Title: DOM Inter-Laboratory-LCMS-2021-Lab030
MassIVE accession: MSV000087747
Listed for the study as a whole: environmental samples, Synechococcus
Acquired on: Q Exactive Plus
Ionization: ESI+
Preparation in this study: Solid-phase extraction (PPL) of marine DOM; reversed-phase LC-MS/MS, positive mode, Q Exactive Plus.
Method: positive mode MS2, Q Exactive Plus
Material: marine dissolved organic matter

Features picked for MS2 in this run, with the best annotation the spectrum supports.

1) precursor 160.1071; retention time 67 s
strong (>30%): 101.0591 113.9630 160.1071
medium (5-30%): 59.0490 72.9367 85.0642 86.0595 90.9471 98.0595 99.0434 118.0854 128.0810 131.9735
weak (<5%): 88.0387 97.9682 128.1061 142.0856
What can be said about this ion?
C6H14N3O2+; most likely C6H13N3O2 as [M+H]+. No structure assigned. Class: Carboxylic acids and derivatives. Estimated probability 0.97.
Peak assignments: 59.0490 C3H7O+; 85.0642 C5H9O+; 86.0595 C4H8NO+; 88.0387 C3H6NO2+; 98.0595 C5H8NO+; 99.0434 C5H7O2+; 101.0591 C5H9O2+; 118.0854 C5H12NO2+; 128.0810 C5H10N3O+; 160.1071 C6H14N3O2+ precursor
Chance of each structure for C6H13N3O2 [M+H]+: Guanidinobutyric acid methyl ester, COC(=O)CCCNC(=N)N (35%); other (65%)

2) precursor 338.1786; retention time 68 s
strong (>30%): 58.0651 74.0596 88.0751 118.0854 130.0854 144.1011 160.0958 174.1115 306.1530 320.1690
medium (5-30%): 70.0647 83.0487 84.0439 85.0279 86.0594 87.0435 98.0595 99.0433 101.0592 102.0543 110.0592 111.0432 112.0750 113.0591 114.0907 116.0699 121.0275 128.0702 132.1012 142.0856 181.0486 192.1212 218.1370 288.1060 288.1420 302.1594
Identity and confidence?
No annotation.

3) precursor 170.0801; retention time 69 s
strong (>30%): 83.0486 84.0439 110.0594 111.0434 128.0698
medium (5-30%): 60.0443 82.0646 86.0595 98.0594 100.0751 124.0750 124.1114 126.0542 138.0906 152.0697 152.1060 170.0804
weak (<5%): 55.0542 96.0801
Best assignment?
Composition C8H12NO3+; not identified further. May be an in-source fragment. Estimated probability 1.00.
Peak assignments: 55.0542 C4H7+; 60.0443 C2H6NO+; 82.0646 C5H8N+; 83.0486 C5H7O+; 84.0439 C4H6NO+; 86.0595 C4H8NO+; 96.0801 C6H10N+; 98.0594 C5H8NO+; 100.0751 C5H10NO+; 110.0594 C6H8NO+; 111.0434 C6H7O2+; 124.0750 C7H10NO+; 126.0542 C6H8NO2+; 128.0698 C6H10NO2+; 152.0697 C8H10NO2+; 170.0804 C8H12NO3+ precursor

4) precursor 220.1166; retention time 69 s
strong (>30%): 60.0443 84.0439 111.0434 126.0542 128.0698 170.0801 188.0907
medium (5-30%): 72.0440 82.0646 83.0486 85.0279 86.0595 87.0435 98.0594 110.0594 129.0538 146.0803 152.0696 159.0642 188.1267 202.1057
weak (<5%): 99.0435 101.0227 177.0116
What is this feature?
C9H18NO5+; most likely C9H17NO5 as [M+H]+. No structure assigned. Estimated probability 0.97.
Peak assignments: 60.0443 C2H6NO+; 72.0440 C3H6NO+; 82.0646 C5H8N+; 83.0486 C5H7O+; 84.0439 C4H6NO+; 85.0279 C4H5O2+; 86.0595 C4H8NO+; 87.0435 C4H7O2+; 98.0594 C5H8NO+; 99.0435 C5H7O2+; 101.0227 C4H5O3+; 110.0594 C6H8NO+; 111.0434 C6H7O2+; 126.0542 C6H8NO2+; 128.0698 C6H10NO2+; 129.0538 C6H9O3+; 146.0803 C6H12NO3+; 152.0696 C8H10NO2+; 159.0642 C7H11O4+; 170.0801 C8H12NO3+; 188.0907 C8H14NO4+; 202.1057 C9H16NO4+

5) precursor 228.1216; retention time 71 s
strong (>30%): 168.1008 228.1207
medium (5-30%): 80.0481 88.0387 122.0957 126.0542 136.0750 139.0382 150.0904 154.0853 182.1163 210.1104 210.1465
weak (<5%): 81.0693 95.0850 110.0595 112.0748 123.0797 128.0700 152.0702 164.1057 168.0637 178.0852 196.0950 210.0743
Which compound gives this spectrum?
Composition C11H18NO4+; not identified further. Class: Carboxylic acids and derivatives. Estimated probability 1.00.
Peak assignments: 80.0481 C5H6N+; 81.0693 C6H9+; 88.0387 C3H6NO2+; 95.0850 C7H11+; 110.0595 C6H8NO+; 112.0748 C6H10NO+; 122.0957 C8H12N+; 123.0797 C8H11O+; 126.0542 C6H8NO2+; 128.0700 C6H10NO2+; 136.0750 C8H10NO+; 139.0382 C7H7O3+; 150.0904 C9H12NO+; 152.0702 C8H10NO2+; 154.0853 C8H12NO2+; 164.1057 C10H14NO+; 168.0637 C8H10NO3+; 168.1008 C9H14NO2+; 178.0852 C10H12NO2+; 182.1163 C10H16NO2+; 196.0950 C10H14NO3+; 210.1104 C11H16NO3+; 228.1207 C11H18NO4+ precursor

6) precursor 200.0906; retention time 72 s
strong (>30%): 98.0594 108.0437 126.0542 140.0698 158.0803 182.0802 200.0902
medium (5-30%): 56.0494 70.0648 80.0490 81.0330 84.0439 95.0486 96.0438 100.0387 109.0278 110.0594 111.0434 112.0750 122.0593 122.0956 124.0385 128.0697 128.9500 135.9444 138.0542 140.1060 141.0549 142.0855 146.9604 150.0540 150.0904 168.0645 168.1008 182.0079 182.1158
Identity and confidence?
Composition C9H14NO4+; not identified further. May be an in-source fragment. Estimated probability 1.00.
Peak assignments: 56.0494 C3H6N+; 70.0648 C4H8N+; 80.0490 C5H6N+; 81.0330 C5H5O+; 84.0439 C4H6NO+; 95.0486 C6H7O+; 96.0438 C5H6NO+; 98.0594 C5H8NO+; 100.0387 C4H6NO2+; 108.0437 C6H6NO+; 109.0278 C6H5O2+; 110.0594 C6H8NO+; 111.0434 C6H7O2+; 112.0750 C6H10NO+; 122.0593 C7H8NO+; 122.0956 C8H12N+; 124.0385 C6H6NO2+; 126.0542 C6H8NO2+; 128.0697 C6H10NO2+; 138.0542 C7H8NO2+; 140.0698 C7H10NO2+; 142.0855 C7H12NO2+; 150.0540 C8H8NO2+; 158.0803 C7H12NO3+; 168.0645 C8H10NO3+; 182.0802 C9H12NO3+; 200.0902 C9H14NO4+ precursor

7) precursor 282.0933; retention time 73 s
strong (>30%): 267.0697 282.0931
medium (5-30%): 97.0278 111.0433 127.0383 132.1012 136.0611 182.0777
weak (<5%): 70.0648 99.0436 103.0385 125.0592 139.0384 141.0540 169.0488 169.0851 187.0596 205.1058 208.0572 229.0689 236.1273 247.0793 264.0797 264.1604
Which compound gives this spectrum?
C11H17NNaO6+; most likely C11H17NO6 as [M+Na]+. No structure assigned. This ion alone may not settle the call. Estimated probability 0.90.
Peak assignments: 70.0648 C4H8N+; 97.0278 C5H5O2+; 99.0436 C5H7O2+; 103.0385 C4H7O3+; 111.0433 C6H7O2+; 125.0592 C7H9O2+; 127.0383 C6H7O3+; 132.1012 C6H14NO2+; 139.0384 C7H7O3+; 141.0540 C7H9O3+; 169.0488 C8H9O4+; 169.0851 C9H13O3+; 182.0777 C7H13NNaO3+; 187.0596 C8H11O5+; 205.1058 C9H17O5+; 208.0572 C8H11NNaO4+; 229.0689 C10H13O6+; 267.0697 C10H14NNaO6+•; 282.0931 C11H17NNaO6+ precursor

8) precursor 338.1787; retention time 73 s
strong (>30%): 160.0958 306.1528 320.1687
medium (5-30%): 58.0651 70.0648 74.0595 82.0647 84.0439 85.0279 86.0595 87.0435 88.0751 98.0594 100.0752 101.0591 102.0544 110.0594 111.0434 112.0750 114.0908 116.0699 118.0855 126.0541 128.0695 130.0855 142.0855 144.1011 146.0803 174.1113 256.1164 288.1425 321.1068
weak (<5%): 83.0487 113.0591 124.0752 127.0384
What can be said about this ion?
Unassigned.

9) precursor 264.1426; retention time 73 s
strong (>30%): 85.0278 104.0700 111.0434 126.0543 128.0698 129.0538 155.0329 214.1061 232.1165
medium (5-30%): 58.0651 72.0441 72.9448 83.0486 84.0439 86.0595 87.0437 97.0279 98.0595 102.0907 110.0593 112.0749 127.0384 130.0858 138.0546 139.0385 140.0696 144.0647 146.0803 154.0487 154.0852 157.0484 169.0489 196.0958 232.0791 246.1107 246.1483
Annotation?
C11H22NO6+; most likely C11H21NO6 as [M+H]+. No structure assigned. Class: Organooxygen compounds. Estimated probability 0.96.
Peak assignments: 58.0651 C3H8N+; 72.0441 C3H6NO+; 83.0486 C5H7O+; 84.0439 C4H6NO+; 85.0278 C4H5O2+; 86.0595 C4H8NO+; 87.0437 C4H7O2+; 97.0279 C5H5O2+; 98.0595 C5H8NO+; 102.0907 C5H12NO+; 104.0700 C4H10NO2+; 110.0593 C6H8NO+; 111.0434 C6H7O2+; 112.0749 C6H10NO+; 126.0543 C6H8NO2+; 127.0384 C6H7O3+; 128.0698 C6H10NO2+; 129.0538 C6H9O3+; 130.0858 C6H12NO2+; 138.0546 C7H8NO2+; 139.0385 C7H7O3+; 140.0696 C7H10NO2+; 144.0647 C6H10NO3+; 146.0803 C6H12NO3+; 154.0852 C8H12NO2+; 169.0489 C8H9O4+; 196.0958 C10H14NO3+; 214.1061 C10H16NO4+; 232.1165 C10H18NO5+

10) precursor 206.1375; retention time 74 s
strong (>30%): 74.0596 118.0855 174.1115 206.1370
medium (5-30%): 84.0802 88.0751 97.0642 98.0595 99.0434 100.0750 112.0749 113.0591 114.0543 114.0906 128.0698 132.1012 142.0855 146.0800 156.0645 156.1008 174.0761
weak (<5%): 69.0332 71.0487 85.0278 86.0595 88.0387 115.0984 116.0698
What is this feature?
Composition C9H20NO4+; not identified further. Estimated probability 1.00.
Peak assignments: 69.0332 C4H5O+; 71.0487 C4H7O+; 74.0596 C3H8NO+; 84.0802 C5H10N+; 85.0278 C4H5O2+; 86.0595 C4H8NO+; 88.0387 C3H6NO2+; 88.0751 C4H10NO+; 97.0642 C6H9O+; 98.0595 C5H8NO+; 99.0434 C5H7O2+; 100.0750 C5H10NO+; 112.0749 C6H10NO+; 113.0591 C6H9O2+; 114.0906 C6H12NO+; 116.0698 C5H10NO2+; 118.0855 C5H12NO2+; 128.0698 C6H10NO2+; 132.1012 C6H14NO2+; 142.0855 C7H12NO2+; 146.0800 C6H12NO3+; 156.1008 C8H14NO2+; 174.1115 C8H16NO3+; 206.1370 C9H20NO4+ precursor

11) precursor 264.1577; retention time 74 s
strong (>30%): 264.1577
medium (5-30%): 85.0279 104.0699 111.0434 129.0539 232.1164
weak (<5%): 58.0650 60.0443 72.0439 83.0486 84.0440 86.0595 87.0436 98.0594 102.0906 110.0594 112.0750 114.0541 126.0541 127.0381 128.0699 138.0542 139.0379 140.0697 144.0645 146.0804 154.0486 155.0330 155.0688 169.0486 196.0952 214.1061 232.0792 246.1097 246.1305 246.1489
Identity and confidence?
Composition C15H22NO3+; not identified further. Estimated probability 1.00.
Peak assignments: 58.0650 C3H8N+; 60.0443 C2H6NO+; 72.0439 C3H6NO+; 83.0486 C5H7O+; 84.0440 C4H6NO+; 85.0279 C4H5O2+; 86.0595 C4H8NO+; 87.0436 C4H7O2+; 98.0594 C5H8NO+; 102.0906 C5H12NO+; 104.0699 C4H10NO2+; 110.0594 C6H8NO+; 111.0434 C6H7O2+; 112.0750 C6H10NO+; 114.0541 C5H8NO2+; 126.0541 C6H8NO2+; 127.0381 C6H7O3+; 128.0699 C6H10NO2+; 129.0539 C6H9O3+; 138.0542 C7H8NO2+; 139.0379 C7H7O3+; 140.0697 C7H10NO2+; 144.0645 C6H10NO3+; 146.0804 C6H12NO3+; 154.0486 C7H8NO3+; 155.0688 C8H11O3+; 196.0952 C10H14NO3+; 264.1577 C15H22NO3+ precursor

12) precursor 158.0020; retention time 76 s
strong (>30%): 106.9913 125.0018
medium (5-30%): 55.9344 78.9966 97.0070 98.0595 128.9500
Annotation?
Unassigned.

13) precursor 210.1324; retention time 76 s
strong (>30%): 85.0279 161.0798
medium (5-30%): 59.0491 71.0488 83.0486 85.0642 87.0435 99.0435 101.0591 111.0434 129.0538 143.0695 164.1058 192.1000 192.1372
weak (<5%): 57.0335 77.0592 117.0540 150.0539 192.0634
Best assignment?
C8H20NO5+; most likely C8H16O5 as [M+NH4]+. No structure assigned. Class: Organooxygen compounds. Estimated probability 0.96.
Peak assignments: 57.0335 C3H5O+; 59.0491 C3H7O+; 71.0488 C4H7O+; 77.0592 C3H9O2+; 83.0486 C5H7O+; 85.0279 C4H5O2+; 85.0642 C5H9O+; 87.0435 C4H7O2+; 99.0435 C5H7O2+; 101.0591 C5H9O2+; 111.0434 C6H7O2+; 117.0540 C5H9O3+; 129.0538 C6H9O3+; 143.0695 C7H11O3+; 161.0798 C7H13O4+

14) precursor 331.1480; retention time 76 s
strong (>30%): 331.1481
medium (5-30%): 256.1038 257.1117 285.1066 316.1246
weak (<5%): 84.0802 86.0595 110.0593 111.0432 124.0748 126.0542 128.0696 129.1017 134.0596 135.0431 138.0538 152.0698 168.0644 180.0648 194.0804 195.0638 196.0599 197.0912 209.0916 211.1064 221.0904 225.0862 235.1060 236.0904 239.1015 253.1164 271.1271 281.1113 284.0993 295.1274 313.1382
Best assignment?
C14H23N2O7+; most likely C14H22N2O7 as [M+H]+. No structure assigned. Class: Carboxylic acids and derivatives. Estimated probability 0.95.
Peak assignments: 84.0802 C5H10N+; 86.0595 C4H8NO+; 110.0593 C6H8NO+; 111.0432 C6H7O2+; 124.0748 C7H10NO+; 126.0542 C6H8NO2+; 128.0696 C6H10NO2+; 129.1017 C6H13N2O+; 134.0596 C8H8NO+; 135.0431 C8H7O2+; 138.0538 C7H8NO2+; 152.0698 C8H10NO2+; 168.0644 C8H10NO3+; 180.0648 C9H10NO3+; 194.0804 C10H12NO3+; 195.0638 C10H11O4+; 196.0599 C9H10NO4+; 197.0912 C9H13N2O3+; 209.0916 C10H13N2O3+; 211.1064 C10H15N2O3+; 221.0904 C11H13N2O3+; 225.0862 C10H13N2O4+; 235.1060 C12H15N2O3+; 236.0904 C12H14NO4+; 239.1015 C11H15N2O4+; 253.1164 C12H17N2O4+; 256.1038 C11H16N2O5+•; 257.1117 C11H17N2O5+; 271.1271 C12H19N2O5+; 281.1113 C13H17N2O5+; 284.0993 C12H16N2O6+•; 285.1066 C12H17N2O6+; 295.1274 C14H19N2O5+; 313.1382 C14H21N2O6+; 316.1246 C13H20N2O7+•; 331.1481 C14H23N2O7+ precursor

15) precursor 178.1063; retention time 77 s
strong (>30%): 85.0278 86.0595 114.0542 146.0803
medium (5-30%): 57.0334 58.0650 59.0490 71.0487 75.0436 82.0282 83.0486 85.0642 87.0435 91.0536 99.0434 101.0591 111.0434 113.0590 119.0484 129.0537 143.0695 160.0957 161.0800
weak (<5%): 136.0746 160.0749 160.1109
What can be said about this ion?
Composition C7H16NO4+; not identified further. Estimated probability 1.00.
Peak assignments: 57.0334 C3H5O+; 58.0650 C3H8N+; 59.0490 C3H7O+; 71.0487 C4H7O+; 75.0436 C3H7O2+; 82.0282 C4H4NO+; 83.0486 C5H7O+; 85.0278 C4H5O2+; 85.0642 C5H9O+; 86.0595 C4H8NO+; 87.0435 C4H7O2+; 99.0434 C5H7O2+; 101.0591 C5H9O2+; 111.0434 C6H7O2+; 113.0590 C6H9O2+; 114.0542 C5H8NO2+; 129.0537 C6H9O3+; 143.0695 C7H11O3+; 146.0803 C6H12NO3+; 160.0957 C7H14NO3+; 161.0800 C7H13O4+

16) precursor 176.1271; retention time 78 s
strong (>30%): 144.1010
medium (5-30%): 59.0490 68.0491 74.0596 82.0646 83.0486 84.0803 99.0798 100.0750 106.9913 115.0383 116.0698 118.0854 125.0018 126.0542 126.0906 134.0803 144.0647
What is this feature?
C8H18NO3+; most likely C8H17NO3 as [M+H]+. No structure assigned. Estimated probability 0.98.
Peak assignments: 59.0490 C3H7O+; 68.0491 C4H6N+; 74.0596 C3H8NO+; 82.0646 C5H8N+; 83.0486 C5H7O+; 84.0803 C5H10N+; 99.0798 C6H11O+; 100.0750 C5H10NO+; 116.0698 C5H10NO2+; 118.0854 C5H12NO2+; 126.0906 C7H12NO+; 134.0803 C5H12NO3+; 144.1010 C7H14NO2+

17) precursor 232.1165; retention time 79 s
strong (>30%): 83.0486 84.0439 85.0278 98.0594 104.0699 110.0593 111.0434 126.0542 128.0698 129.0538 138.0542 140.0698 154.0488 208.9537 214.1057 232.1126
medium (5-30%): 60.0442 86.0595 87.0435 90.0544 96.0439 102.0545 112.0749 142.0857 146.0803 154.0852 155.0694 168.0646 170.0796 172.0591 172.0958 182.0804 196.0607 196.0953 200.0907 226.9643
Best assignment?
Composition C10H18NO5+; not identified further. Estimated probability 1.00.
Peak assignments: 60.0442 C2H6NO+; 83.0486 C5H7O+; 84.0439 C4H6NO+; 85.0278 C4H5O2+; 86.0595 C4H8NO+; 87.0435 C4H7O2+; 90.0544 C3H8NO2+; 96.0439 C5H6NO+; 98.0594 C5H8NO+; 102.0545 C4H8NO2+; 104.0699 C4H10NO2+; 110.0593 C6H8NO+; 111.0434 C6H7O2+; 112.0749 C6H10NO+; 126.0542 C6H8NO2+; 128.0698 C6H10NO2+; 129.0538 C6H9O3+; 138.0542 C7H8NO2+; 140.0698 C7H10NO2+; 142.0857 C7H12NO2+; 146.0803 C6H12NO3+; 154.0488 C7H8NO3+; 154.0852 C8H12NO2+; 155.0694 C8H11O3+; 168.0646 C8H10NO3+; 170.0796 C8H12NO3+; 172.0591 C7H10NO4+; 172.0958 C8H14NO3+; 182.0804 C9H12NO3+; 196.0953 C10H14NO3+; 200.0907 C9H14NO4+; 214.1057 C10H16NO4+

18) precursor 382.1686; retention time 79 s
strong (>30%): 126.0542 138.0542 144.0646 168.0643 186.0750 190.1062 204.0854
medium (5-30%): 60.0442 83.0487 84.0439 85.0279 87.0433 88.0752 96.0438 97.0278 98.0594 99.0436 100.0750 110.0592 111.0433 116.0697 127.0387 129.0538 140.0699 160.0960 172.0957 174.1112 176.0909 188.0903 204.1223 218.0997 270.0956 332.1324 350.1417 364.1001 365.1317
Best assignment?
C15H28NO10+; most likely C15H27NO10 as [M+H]+. No structure assigned. Class: Organooxygen compounds. Estimated probability 0.96.
Peak assignments: 60.0442 C2H6NO+; 83.0487 C5H7O+; 84.0439 C4H6NO+; 85.0279 C4H5O2+; 87.0433 C4H7O2+; 88.0752 C4H10NO+; 96.0438 C5H6NO+; 97.0278 C5H5O2+; 98.0594 C5H8NO+; 99.0436 C5H7O2+; 100.0750 C5H10NO+; 110.0592 C6H8NO+; 111.0433 C6H7O2+; 116.0697 C5H10NO2+; 126.0542 C6H8NO2+; 127.0387 C6H7O3+; 129.0538 C6H9O3+; 138.0542 C7H8NO2+; 140.0699 C7H10NO2+; 144.0646 C6H10NO3+; 160.0960 C7H14NO3+; 168.0643 C8H10NO3+; 172.0957 C8H14NO3+; 174.1112 C8H16NO3+; 176.0909 C7H14NO4+; 186.0750 C8H12NO4+; 188.0903 C8H14NO4+; 190.1062 C8H16NO4+; 204.0854 C8H14NO5+; 204.1223 C9H18NO4+; 270.0956 C12H16NO6+; 332.1324 C14H22NO8+; 350.1417 C14H24NO9+
